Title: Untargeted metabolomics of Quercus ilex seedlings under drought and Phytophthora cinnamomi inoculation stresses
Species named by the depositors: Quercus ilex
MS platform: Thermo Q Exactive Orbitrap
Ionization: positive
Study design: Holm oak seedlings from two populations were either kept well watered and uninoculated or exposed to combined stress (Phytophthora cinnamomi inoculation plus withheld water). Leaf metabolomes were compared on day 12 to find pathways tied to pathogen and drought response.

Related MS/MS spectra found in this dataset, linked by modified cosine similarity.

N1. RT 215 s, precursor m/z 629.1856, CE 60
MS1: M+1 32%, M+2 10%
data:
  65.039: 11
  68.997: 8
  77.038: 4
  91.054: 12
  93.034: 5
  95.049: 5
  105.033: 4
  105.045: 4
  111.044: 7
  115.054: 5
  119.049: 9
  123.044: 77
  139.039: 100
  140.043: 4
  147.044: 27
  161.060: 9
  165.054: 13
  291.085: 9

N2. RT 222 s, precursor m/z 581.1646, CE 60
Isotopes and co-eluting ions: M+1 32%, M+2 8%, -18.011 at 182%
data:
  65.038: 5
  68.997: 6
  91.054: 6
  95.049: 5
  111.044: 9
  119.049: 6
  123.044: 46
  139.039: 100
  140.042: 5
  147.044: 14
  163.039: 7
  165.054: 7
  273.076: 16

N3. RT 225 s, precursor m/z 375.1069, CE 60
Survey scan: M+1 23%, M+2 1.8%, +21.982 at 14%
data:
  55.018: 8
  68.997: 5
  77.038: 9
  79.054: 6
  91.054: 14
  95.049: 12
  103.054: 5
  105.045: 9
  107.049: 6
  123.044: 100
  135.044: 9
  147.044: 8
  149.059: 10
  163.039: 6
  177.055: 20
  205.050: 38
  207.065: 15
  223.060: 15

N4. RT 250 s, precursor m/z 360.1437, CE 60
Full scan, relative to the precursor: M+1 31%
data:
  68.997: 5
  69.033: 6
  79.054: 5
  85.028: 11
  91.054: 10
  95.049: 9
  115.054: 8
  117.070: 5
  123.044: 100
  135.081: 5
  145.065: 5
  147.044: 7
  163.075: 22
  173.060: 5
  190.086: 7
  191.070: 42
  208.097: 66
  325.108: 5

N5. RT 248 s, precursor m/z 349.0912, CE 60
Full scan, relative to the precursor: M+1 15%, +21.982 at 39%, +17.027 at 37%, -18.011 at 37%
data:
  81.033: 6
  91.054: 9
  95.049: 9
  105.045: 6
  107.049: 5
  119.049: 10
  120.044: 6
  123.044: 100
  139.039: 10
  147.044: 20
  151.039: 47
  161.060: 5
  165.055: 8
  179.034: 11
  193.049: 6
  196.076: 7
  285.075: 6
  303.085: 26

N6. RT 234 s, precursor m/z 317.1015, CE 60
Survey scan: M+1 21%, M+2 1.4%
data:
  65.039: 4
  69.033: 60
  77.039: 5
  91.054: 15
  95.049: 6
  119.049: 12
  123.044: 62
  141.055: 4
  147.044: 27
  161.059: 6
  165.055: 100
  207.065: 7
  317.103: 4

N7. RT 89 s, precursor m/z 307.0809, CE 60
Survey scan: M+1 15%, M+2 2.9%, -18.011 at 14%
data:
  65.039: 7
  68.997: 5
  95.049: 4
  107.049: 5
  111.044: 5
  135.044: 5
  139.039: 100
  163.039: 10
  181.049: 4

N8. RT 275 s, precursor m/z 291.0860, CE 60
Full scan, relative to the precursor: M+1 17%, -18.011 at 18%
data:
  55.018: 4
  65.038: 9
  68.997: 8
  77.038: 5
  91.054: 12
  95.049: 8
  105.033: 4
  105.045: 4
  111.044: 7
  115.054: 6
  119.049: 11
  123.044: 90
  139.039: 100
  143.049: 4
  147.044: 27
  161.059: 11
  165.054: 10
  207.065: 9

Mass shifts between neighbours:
N2 - N8: 290.079 (+C15H14O6)
N6 - N8: 26.015 (+C2H2)
N7 - N8: 15.995 (+O)
N3 - N8: 84.021 (+C4H4O2)
N4 - N8: 69.058 (+C4H7N)
N5 - N8: 58.005 (+C2H2O2)
N1 - N2: 48.021 (+CH4O2)

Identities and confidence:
N8: Level 2: epicatechin | C15H14O6 | [M+H]+ | Oc1cc(O)c2c(c1)OC(c1ccc(O)c(O)c1)C(O)C2 Alternative with the same formula: 3`,4,4`,5,7-Pentahydroxyflavan (Oc1cc(O)c2c(c1)OC(c1ccc(O)c(O)c1)CC2O). Belongs to Phenylpropanoids and polyketides > Flavonoids.
N2: The ion is C30H29O12+. Likely class: Flavonoids.
N6: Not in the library, but it fragments like 3`,4,4`,5,7-Pentahydroxyflavan (Oc1cc(O)c2c(c1)OC(c1ccc(O)c(O)c1)CC2O) offset by +26.0157 = +C2H2. Formula C17H16O6, [M+H]+. Most simply C2H2 more (two carbons and a double bond), position undetermined. The link is tentative.
N7: Tentative: Epigallocatechin (C15H14O7, [M+H]+), Oc1cc(O)c2c(c1)OC(c1cc(O)c(O)c(O)c1)C(O)C2, or a close isomer. Belongs to Phenylpropanoids and polyketides > Flavonoids.
N3: Likely formula C19H18O8 ([M+H]+, ion C19H19O8+). Likely class: Flavonoids.
N4: Main product ions: 208.097 C11H14NO3+, 123.044 C7H7O2+. Likely formula C19H21NO6 ([M+H]+, ion C19H22NO6+). Likely class: Flavonoids. Estimated probability 0.99.
N5: Likely formula C17H16O8 ([M+H]+, ion C17H17O8+). Likely class: Flavonoids. Estimated probability 0.93.
N1: Ion formula probably C31H33O14+.
